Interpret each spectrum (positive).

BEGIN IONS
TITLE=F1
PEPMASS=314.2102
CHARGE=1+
314.2123 100 C20H28NO2+ (precursor)
159.0681 14 C10H9NO+•
184.0757 11 C12H10NO+
172.0760 11 C11H10NO+
296.2022 7 C20H26NO+
312.1960 7
185.0827 6 C12H11NO+•
162.0553 4 C9H8NO2+
160.0742 4
198.0919 4 C13H12NO+
188.0708 3 C11H10NO2+
175.0628 3 C10H9NO2+•
173.0816 3
186.0902 3 C12H12NO+
196.0757 2
200.1072 2 C13H14NO+
174.0556 2 C10H8NO2+
244.1327 2 C15H18NO2+
END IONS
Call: Level 3: related to the [M+H]+ ion of a known compound, CCCCCC=CCc1c(C)c(O)c2ccccc2[n+]1[O-], with +C2H4 (+28.0313 Da). 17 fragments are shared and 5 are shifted. That gives C20H27NO2 ([M+H]+). The link is tentative. It comes off at 952 s.

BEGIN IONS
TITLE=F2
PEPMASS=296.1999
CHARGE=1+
296.2008 100 C20H26NO+ (precursor)
159.0676 29 C10H9NO+•
184.0749 5 C12H10NO+
172.0752 4 C11H10NO+
210.0906 4 C14H12NO+
160.0726 4
212.1060 3 C14H14NO+
185.0822 3 C12H11NO+•
183.0672 3
END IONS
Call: The ion is C20H26NO+. Class: Quinolines and derivatives. It comes off at 951 s.

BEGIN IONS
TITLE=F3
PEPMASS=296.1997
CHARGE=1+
296.2019 100 C20H26NO+ (precursor)
159.0681 30 C10H9NO+•
160.0738 5
184.0755 4 C12H10NO+
172.0760 3 C11H10NO+
183.0686 3 C12H9NO+•
212.1069 3 C14H14NO+
210.0913 3 C14H12NO+
211.0989 3
185.0831 2
198.0914 2 C13H12NO+
95.0855 2 C7H11+
197.0831 2
225.1160 1
196.0766 1 C13H10NO+
158.0600 1
226.1231 1
186.0900 1
END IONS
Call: The ion is C20H26NO+. Class: Quinolines and derivatives. It comes off at 952 s.

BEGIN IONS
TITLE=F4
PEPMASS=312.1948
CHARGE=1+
312.1955 100 C20H26NO2+ (precursor)
184.0752 28 C12H10NO+
188.0703 23 C11H10NO2+
159.0671 13 C10H9NO+•
196.0754 11 C13H10NO+
224.1066 11 C15H14NO+
185.0821 11 C12H11NO+•
172.0749 7 C11H10NO+
210.0905 6 C14H12NO+
238.1222 6 C16H16NO+
198.0907 5 C13H12NO+
146.0596 5 C9H8NO+
186.0891 4
160.0743 4
183.0674 4 C12H9NO+•
158.0596 4 C10H8NO+
175.0619 4 C10H9NO2+•
189.0736 3
END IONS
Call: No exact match. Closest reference: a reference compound, CCCCCC=CCc1c(C)c(O)c2ccccc2[n+]1[O-] ([M+H]+ 286.1802), shifted by +26.0157 (+C2H2). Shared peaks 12, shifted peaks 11. That gives C20H25NO2 ([M+H]+). Likely change: C2H2 more (two carbons and a double bond). Treat the relationship as a lead only. It comes off at 938 s.

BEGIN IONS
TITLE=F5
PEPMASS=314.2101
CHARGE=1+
314.2123 100 C20H28NO2+ (precursor)
159.0682 19 C10H9NO+•
172.0761 17 C11H10NO+
296.2018 10 C20H26NO+
162.0553 8 C9H8NO2+
160.0752 8 C10H10NO+
216.1024 7 C13H14NO2+
174.0554 7 C10H8NO2+
198.0918 5 C13H12NO+
184.0760 5 C12H10NO+
175.0626 4 C10H9NO2+•
188.0710 4 C11H10NO2+
186.0916 4 C12H12NO+
202.0867 4 C12H12NO2+
173.0814 3
132.0446 3 C8H6NO+
158.0604 3 C10H8NO+
230.1181 3 C14H16NO2+
END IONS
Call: Level 3: related to the [M+H]+ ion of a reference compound, CCCCCC=CCc1c(C)c(O)c2ccccc2[n+]1[O-], with +C2H4 (+28.0313 Da). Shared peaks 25, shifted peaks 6. Likely C20H27NO2, observed as [M+H]+. The scaffold is a hypothesis. It comes off at 956 s.

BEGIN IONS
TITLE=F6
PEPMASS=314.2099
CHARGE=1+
314.2122 100 C20H28NO2+ (precursor)
159.0681 19 C10H9NO+•
172.0760 16 C11H10NO+
296.2014 9 C20H26NO+
162.0551 8 C9H8NO2+
160.0750 7 C10H10NO+
174.0551 6 C10H8NO2+
216.1021 6 C13H14NO2+
198.0912 4 C13H12NO+
184.0757 4 C12H10NO+
175.0623 4 C10H9NO2+•
188.0706 3 C11H10NO2+
186.0912 3 C12H12NO+
202.0866 3 C12H12NO2+
132.0444 3 C8H6NO+
173.0811 3
230.1178 2 C14H16NO2+
158.0602 2 C10H8NO+
END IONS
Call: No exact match. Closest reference: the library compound, CCCCCC=CCc1c(C)c(O)c2ccccc2[n+]1[O-] ([M+H]+ 286.1802), shifted by +28.0313 (+C2H4). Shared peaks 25, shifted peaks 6. Ion C20H28NO2+, neutral C20H27NO2. The formula is firmer than the structure. It comes off at 954 s.

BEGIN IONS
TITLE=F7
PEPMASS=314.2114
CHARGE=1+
184.0755 100 C12H10NO+
314.2112 64 C20H28NO2+ (precursor)
185.0828 59 C12H11NO+•
312.1960 47
159.0678 22 C10H9NO+•
172.0755 16 C11H10NO+
198.0910 16 C13H12NO+
186.0882 11
196.0760 10
175.0626 9
199.0978 9
188.0704 9 C11H10NO2+
160.0739 7
158.0601 7 C10H8NO+
144.0439 6
146.0599 5
162.0547 5
296.2005 4 C20H26NO+
END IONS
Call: Level 3: related to the [M+H]+ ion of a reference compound, CCCCCCCCCc1c(C)c(O)c2ccccc2[n+]1[O-], with +C (+12.0000 Da). 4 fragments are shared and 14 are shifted. So [M+H]+ of C20H27NO2. The scaffold is a hypothesis. It comes off at 949 s.

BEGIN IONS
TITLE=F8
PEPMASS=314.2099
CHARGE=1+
314.2121 100 C20H28NO2+ (precursor)
159.0681 19 C10H9NO+•
172.0759 17 C11H10NO+
296.2015 10 C20H26NO+
162.0552 8 C9H8NO2+
160.0752 8 C10H10NO+
216.1024 7 C13H14NO2+
174.0552 7 C10H8NO2+
198.0916 5 C13H12NO+
184.0759 5 C12H10NO+
175.0626 4 C10H9NO2+•
188.0709 4 C11H10NO2+
202.0866 4 C12H12NO2+
186.0914 4 C12H12NO+
173.0814 3
132.0445 3 C8H6NO+
158.0602 3 C10H8NO+
230.1179 3 C14H16NO2+
END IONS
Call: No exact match. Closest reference: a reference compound, CCCCCC=CCc1c(C)c(O)c2ccccc2[n+]1[O-] ([M+H]+ 286.1802), shifted by +28.0313 (+C2H4). 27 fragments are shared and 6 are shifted. Likely C20H27NO2, observed as [M+H]+. The scaffold is a hypothesis. It comes off at 957 s.

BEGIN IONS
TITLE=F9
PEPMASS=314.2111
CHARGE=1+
314.2117 100 C20H28NO2+ (precursor)
184.0758 20 C12H10NO+
159.0678 16 C10H9NO+•
172.0758 12 C11H10NO+
312.1957 11
185.0825 11 C12H11NO+•
296.2010 7 C20H26NO+
198.0912 5 C13H12NO+
162.0548 4 C9H8NO2+
160.0745 4 C10H10NO+
196.0755 4
175.0623 4 C10H9NO2+•
186.0899 4 C12H12NO+
188.0709 3 C11H10NO2+
244.1334 3 C15H18NO2+
174.0556 3 C10H8NO2+
199.0973 3
173.0816 3
END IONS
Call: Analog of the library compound (CCCCCC=CCc1c(C)c(O)c2ccccc2[n+]1[O-]); mass difference +28.0313, +C2H4. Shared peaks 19, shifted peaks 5. Ion C20H28NO2+, neutral C20H27NO2. The scaffold is a hypothesis. It comes off at 951 s.

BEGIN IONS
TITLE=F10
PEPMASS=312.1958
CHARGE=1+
184.0756 100 C12H10NO+
185.0828 60 C12H11NO+•
312.1957 58 C20H26NO2+ (precursor)
198.0910 16 C13H12NO+
159.0674 15 C10H9NO+•
172.0755 12 C11H10NO+
196.0754 9 C13H10NO+
188.0701 8 C11H10NO2+
199.0981 8
186.0877 8
175.0622 7
158.0598 5 C10H8NO+
183.0674 5
144.0441 5 C9H6NO+
224.1069 5 C15H14NO+
174.0546 5 C10H8NO2+
160.0745 4 C10H10NO+
146.0597 4 C9H8NO+
END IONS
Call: Level 3: related to the [M+H]+ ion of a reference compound, CCCCCC=CCc1c(C)c(O)c2ccccc2[n+]1[O-], with +C2H2 (+26.0157 Da). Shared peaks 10, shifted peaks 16. Ion C20H26NO2+, neutral C20H25NO2. The link is tentative. It comes off at 943 s.

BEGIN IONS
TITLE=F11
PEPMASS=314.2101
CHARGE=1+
314.2119 100 C20H28NO2+ (precursor)
159.0680 19 C10H9NO+•
172.0759 17 C11H10NO+
296.2014 10 C20H26NO+
162.0551 8 C9H8NO2+
160.0751 8 C10H10NO+
174.0551 7 C10H8NO2+
216.1022 7 C13H14NO2+
198.0915 4 C13H12NO+
184.0757 4 C12H10NO+
175.0623 4 C10H9NO2+•
188.0708 4 C11H10NO2+
186.0913 4 C12H12NO+
202.0864 3 C12H12NO2+
173.0813 3
132.0443 3 C8H6NO+
158.0600 2 C10H8NO+
230.1178 2 C14H16NO2+
END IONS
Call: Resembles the [M+H]+ spectrum of a known compound (CCCCCC=CCc1c(C)c(O)c2ccccc2[n+]1[O-], m/z 286.1802); the precursor differs by +C2H4. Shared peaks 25, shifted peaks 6. So [M+H]+ of C20H27NO2. The link is tentative. It comes off at 955 s.

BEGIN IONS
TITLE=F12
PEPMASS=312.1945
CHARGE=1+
312.1962 100 C20H26NO2+ (precursor)
184.0759 82 C12H10NO+
185.0829 43 C12H11NO+•
188.0708 21 C11H10NO2+
159.0677 20 C10H9NO+•
198.0914 14 C13H12NO+
196.0757 14 C13H10NO+
172.0758 12 C11H10NO+
224.1074 10 C15H14NO+
186.0886 9
199.0981 8
175.0626 8
210.0911 7 C14H12NO+
158.0599 6 C10H8NO+
183.0678 6
238.1227 6 C16H16NO+
160.0744 5
174.0549 5 C10H8NO2+
END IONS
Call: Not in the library, but it fragments like a known compound (CCCCCC=CCc1c(C)c(O)c2ccccc2[n+]1[O-]) offset by +26.0157 = +C2H2. 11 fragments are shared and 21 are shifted. So [M+H]+ of C20H25NO2. Likely change: C2H2 more (two carbons and a double bond). The scaffold is a hypothesis. It comes off at 941 s.

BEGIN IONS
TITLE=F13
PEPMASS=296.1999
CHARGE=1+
296.2019 100 C20H26NO+ (precursor)
159.0683 31 C10H9NO+•
160.0738 5
184.0759 4 C12H10NO+
172.0760 4 C11H10NO+
183.0682 3
210.0918 3 C14H12NO+
198.0915 3 C13H12NO+
211.0991 3
212.1069 2 C14H14NO+
185.0832 2
95.0857 2 C7H11+
196.0762 2 C13H10NO+
225.1151 1
197.0834 1
199.0978 1
186.0903 1
224.1075 1
END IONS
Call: The ion is C20H26NO+. Class: Quinolines and derivatives. It comes off at 953 s.

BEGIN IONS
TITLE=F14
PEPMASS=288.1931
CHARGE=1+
288.1962 100 C18H26NO2+ (precursor)
286.1805 52
175.0629 7 C10H9NO2+•
198.0913 7
159.0676 3
188.0706 3 C11H10NO2+
186.0548 3
162.0548 2 C9H8NO2+
184.0761 2
185.0827 2
174.0543 2 C10H8NO2+
END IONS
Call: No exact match. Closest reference: HMNQ, CCCCCCCCCc1nc2ccccc2c(O)c1C ([M+H]+ 286.2165), shifted by +1.9793 (+O -CH2). (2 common, 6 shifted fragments) So [M+H]+ of C18H25NO2. The link is tentative. It comes off at 905 s.

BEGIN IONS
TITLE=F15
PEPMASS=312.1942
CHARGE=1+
312.1953 100 C20H26NO2+ (precursor)
184.0748 26 C12H10NO+
188.0701 23 C11H10NO2+
224.1066 14 C15H14NO+
159.0675 13 C10H9NO+•
185.0808 13
196.0753 12 C13H10NO+
210.0906 9 C14H12NO+
175.0621 8 C10H9NO2+•
238.1210 7 C16H16NO+
172.0753 7 C11H10NO+
198.0904 7 C13H12NO+
186.0898 6
158.0601 5 C10H8NO+
END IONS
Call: Formula only (level 4): C20H25NO2, [M+H]+. It comes off at 937 s.

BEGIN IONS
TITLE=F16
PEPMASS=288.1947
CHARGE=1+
288.1972 100 C18H26NO2+ (precursor)
159.0686 18 C10H9NO+•
162.0556 9 C9H8NO2+
172.0765 4 C11H10NO+
186.0921 3 C12H12NO+
144.0450 2 C9H6NO+
270.1867 2 C18H24NO+
160.0722 2
173.0829 1
163.0589 1
214.1234 1 C14H16NO+
175.0634 1
200.1076 1
END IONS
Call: The ion is C18H26NO2+. Class: Quinolines and derivatives. It comes off at 918 s.

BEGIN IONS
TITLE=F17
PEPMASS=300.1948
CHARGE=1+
300.1955 100 C19H26NO2+ (precursor)
159.0674 26 C10H9NO+•
172.0757 20 C11H10NO+
216.1019 14 C13H14NO2+
162.0545 13 C9H8NO2+
174.0544 9 C10H8NO2+
175.0616 9 C10H9NO2+•
160.0746 9 C10H10NO+
198.0907 9 C13H12NO+
188.0704 8 C11H10NO2+
184.0740 7
282.1843 7 C19H24NO+
158.0599 6 C10H8NO+
132.0439 6 C8H6NO+
146.0598 5 C9H8NO+
202.0862 5 C12H12NO2+
144.0444 5 C9H6NO+
212.1060 5 C14H14NO+
END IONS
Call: Ion C19H26NO2+, likely [M+H]+ of C19H25NO2; structure open. It comes off at 907 s.
Possible structures for C19H25NO2 [M+H]+ (probability): 1-hydroxy-3-methyl-2-[(E)-non-2-enyl]quinolin-4-one, CCCCCCC=CCc1c(C)c(=O)c2ccccc2n1O (15%); CCCCCCCCC=Cc1cc(=O)c2ccccc2n1O (in silico) (7%); other (78%)

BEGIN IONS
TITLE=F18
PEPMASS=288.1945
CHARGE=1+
288.1966 100 C18H26NO2+ (precursor)
159.0682 16 C10H9NO+•
162.0553 8 C9H8NO2+
172.0760 3 C11H10NO+
186.0916 2 C12H12NO+
160.0716 2
144.0445 2 C9H6NO+
270.1859 2 C18H24NO+
286.1804 1
163.0585 1
173.0824 1
175.0628 1
214.1228 1 C14H16NO+
END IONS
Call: The ion is C18H26NO2+. Class: Quinolines and derivatives. It comes off at 914 s.

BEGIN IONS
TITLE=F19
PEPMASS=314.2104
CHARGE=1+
314.2121 100 C20H28NO2+ (precursor)
159.0679 18 C10H9NO+•
172.0758 15 C11H10NO+
296.2017 9 C20H26NO+
162.0548 8 C9H8NO2+
160.0748 6 C10H10NO+
184.0757 5 C12H10NO+
174.0552 5 C10H8NO2+
216.1021 5 C13H14NO2+
198.0914 4 C13H12NO+
175.0621 3 C10H9NO2+•
188.0707 3 C11H10NO2+
186.0910 3 C12H12NO+
173.0813 3
202.0866 2 C12H12NO2+
185.0821 2 C12H11NO+•
158.0599 2 C10H8NO+
200.1067 2 C13H14NO+
END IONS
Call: Level 3: related to the [M+H]+ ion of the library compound, CCCCCC=CCc1c(C)c(O)c2ccccc2[n+]1[O-], with +C2H4 (+28.0313 Da). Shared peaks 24, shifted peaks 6. So [M+H]+ of C20H27NO2. The link is tentative. It comes off at 953 s.

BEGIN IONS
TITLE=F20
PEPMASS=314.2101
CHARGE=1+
314.2116 100 C20H28NO2+ (precursor)
184.0754 61 C12H10NO+
185.0822 35 C12H11NO+•
312.1957 28
159.0675 25 C10H9NO+•
172.0756 14 C11H10NO+
198.0913 11 C13H12NO+
196.0754 9
175.0622 8 C10H9NO2+•
186.0881 7
160.0738 6
199.0972 5
188.0705 5 C11H10NO2+
296.2005 5 C20H26NO+
174.0547 4 C10H8NO2+
158.0602 4 C10H8NO+
162.0550 4 C9H8NO2+
183.0678 3
END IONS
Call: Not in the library, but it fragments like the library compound (CCCCCC=CCc1c(C)c(O)c2ccccc2[n+]1[O-]) offset by +28.0313 = +C2H4. (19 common, 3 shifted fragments) Ion C20H28NO2+, neutral C20H27NO2. The link is tentative. It comes off at 950 s.

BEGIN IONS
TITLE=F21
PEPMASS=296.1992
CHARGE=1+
296.2019 100 C20H26NO+ (precursor)
159.0683 30 C10H9NO+•
184.0758 5 C12H10NO+
160.0739 5
172.0761 4 C11H10NO+
183.0680 3 C12H9NO+•
210.0916 3 C14H12NO+
211.0992 3
185.0830 3
198.0911 2 C13H12NO+
212.1068 2 C14H14NO+
95.0856 1 C7H11+
197.0833 1
196.0759 1 C13H10NO+
225.1148 1
158.0601 1
186.0909 1
199.0984 1
END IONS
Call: The ion is C20H26NO+. Class: Quinolines and derivatives. It comes off at 954 s.

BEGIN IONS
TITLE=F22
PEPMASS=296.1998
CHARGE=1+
296.2010 100 C20H26NO+ (precursor)
159.0679 29 C10H9NO+•
172.0756 5 C11H10NO+
184.0753 5 C12H10NO+
160.0738 5
198.0910 3 C13H12NO+
183.0675 3 C12H9NO+•
185.0825 3
210.0908 3 C14H12NO+
211.0983 3
212.1062 2 C14H14NO+
197.0832 2
95.0853 1 C7H11+
225.1141 1
196.0757 1 C13H10NO+
186.0901 1 C12H12NO+
199.0978 1
158.0598 1
END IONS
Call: The ion is C20H26NO+. Class: Quinolines and derivatives. It comes off at 956 s.

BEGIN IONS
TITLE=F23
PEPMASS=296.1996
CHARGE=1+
296.2012 100 C20H26NO+ (precursor)
159.0679 30 C10H9NO+•
160.0735 5
184.0754 5 C12H10NO+
172.0756 4 C11H10NO+
183.0677 3 C12H9NO+•
210.0908 3 C14H12NO+
185.0828 3
211.0985 3
198.0909 2 C13H12NO+
212.1063 2 C14H14NO+
197.0827 2
196.0756 1 C13H10NO+
95.0855 1 C7H11+
225.1139 1
186.0900 1
158.0600 1
226.1220 1
END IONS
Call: The ion is C20H26NO+. Class: Quinolines and derivatives. It comes off at 955 s.

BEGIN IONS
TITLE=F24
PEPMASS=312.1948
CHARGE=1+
184.0759 100 C12H10NO+
185.0831 61 C12H11NO+•
312.1964 53 C20H26NO2+ (precursor)
198.0914 16 C13H12NO+
159.0677 16 C10H9NO+•
172.0758 11 C11H10NO+
196.0759 10 C13H10NO+
199.0985 8
186.0877 8
175.0624 7
188.0709 7 C11H10NO2+
158.0599 5 C10H8NO+
144.0443 5 C9H6NO+
160.0747 4 C10H10NO+
174.0552 4 C10H8NO2+
183.0677 4
162.0545 4 C9H8NO2+
224.1072 4 C15H14NO+
END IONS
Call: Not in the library, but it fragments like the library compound (CCCCCC=CCc1c(C)c(O)c2ccccc2[n+]1[O-]) offset by +26.0157 = +C2H2. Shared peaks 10, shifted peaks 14. That gives C20H25NO2 ([M+H]+). The formula is firmer than the structure. It comes off at 944 s.

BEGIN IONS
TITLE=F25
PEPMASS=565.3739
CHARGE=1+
294.1835 100
292.1672 22 C18H23NNaO+
295.1864 20
293.1708 7
296.1902 2
END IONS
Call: The ion is C36H50N2NaO2+. It comes off at 923 s.

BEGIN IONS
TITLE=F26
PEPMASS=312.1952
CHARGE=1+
312.1965 100 C20H26NO2+ (precursor)
184.0759 38 C12H10NO+
188.0708 23 C11H10NO2+
185.0830 19 C12H11NO+•
196.0760 13 C13H10NO+
159.0678 13 C10H9NO+•
224.1070 13 C15H14NO+
198.0916 8 C13H12NO+
238.1228 8 C16H16NO+
172.0760 8 C11H10NO+
210.0913 7 C14H12NO+
186.0899 5 C12H12NO+
175.0623 5 C10H9NO2+•
183.0679 5 C12H9NO+•
158.0605 4 C10H8NO+
160.0741 4
146.0599 4 C9H8NO+
199.0986 4 C13H13NO+•
END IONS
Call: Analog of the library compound (CCCCCC=CCc1c(C)c(O)c2ccccc2[n+]1[O-]); mass difference +26.0157, +C2H2. 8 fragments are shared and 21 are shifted. So [M+H]+ of C20H25NO2. Likely change: C2H2 more (two carbons and a double bond). Treat the relationship as a lead only. It comes off at 939 s.

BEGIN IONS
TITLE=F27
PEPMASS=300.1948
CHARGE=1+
300.1960 100 C19H26NO2+ (precursor)
159.0678 26 C10H9NO+•
172.0752 19 C11H10NO+
162.0547 17 C9H8NO2+
216.1020 15 C13H14NO2+
174.0546 12 C10H8NO2+
160.0745 12 C10H10NO+
175.0623 9 C10H9NO2+•
198.0909 9 C13H12NO+
188.0704 8 C11H10NO2+
202.0860 8 C12H12NO2+
132.0440 7 C8H6NO+
282.1857 7 C19H24NO+
144.0441 6 C9H6NO+
158.0595 6 C10H8NO+
212.1070 5 C14H14NO+
184.0754 5 C12H10NO+
146.0599 4 C9H8NO+
END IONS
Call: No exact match. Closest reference: a known compound, CCCCCC=CCc1c(C)c(O)c2ccccc2[n+]1[O-] ([M+H]+ 286.1802), shifted by +14.0157 (+CH2). (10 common, 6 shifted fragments) Formula C19H25NO2, [M+H]+. Treat the relationship as a lead only. It comes off at 908 s.

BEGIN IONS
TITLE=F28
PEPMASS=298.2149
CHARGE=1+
298.2169 100 C20H28NO+ (precursor)
159.0680 12 C10H9NO+•
172.0759 11 C11H10NO+
296.2013 10
160.0739 3
173.0818 2
186.0911 1 C12H12NO+
184.0755 1 C12H10NO+
198.0910 1 C13H12NO+
185.0829 1
200.1067 1 C13H14NO+
158.0600 1 C10H8NO+
199.0985 1
END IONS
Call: Level 3: C20H27NO | [M+H]+ | CCCCCCCCC=CCc1cc(=O)c2ccccc2[nH]1 or isomer Branching and double-bond position are not determined by this spectrum. It comes off at 958 s.

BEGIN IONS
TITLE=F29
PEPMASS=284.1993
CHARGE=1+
284.2015 100 C19H26NO+ (precursor)
159.0681 27 C10H9NO+•
172.0759 11 C11H10NO+
160.0749 9 C10H10NO+
198.0918 6 C13H12NO+
186.0912 5 C12H12NO+
186.0545 4
175.0629 3
173.0832 3
END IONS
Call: Ion C19H26NO+, likely [M+H]+ of C19H25NO; structure open. Class: Quinolines and derivatives. It comes off at 914 s.
Possible structures for C19H25NO [M+H]+ (probability): CCCCCCCC=CCc1cc(=O)c2ccccc2[nH]1 (in silico) (10%); other (90%)

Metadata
Organism: Pseudomonas aeruginosa
MS platform: maXis
Study design: Pooled metabolite extracts of Pseudomonas aeruginosa PA14 were analysed by MS/MS, probably to build a spectral library. No comparison between conditions is designed.
This injection: strain: PA14
Dataset: Pseudomonas aeruginosa pooled metabolite extracts
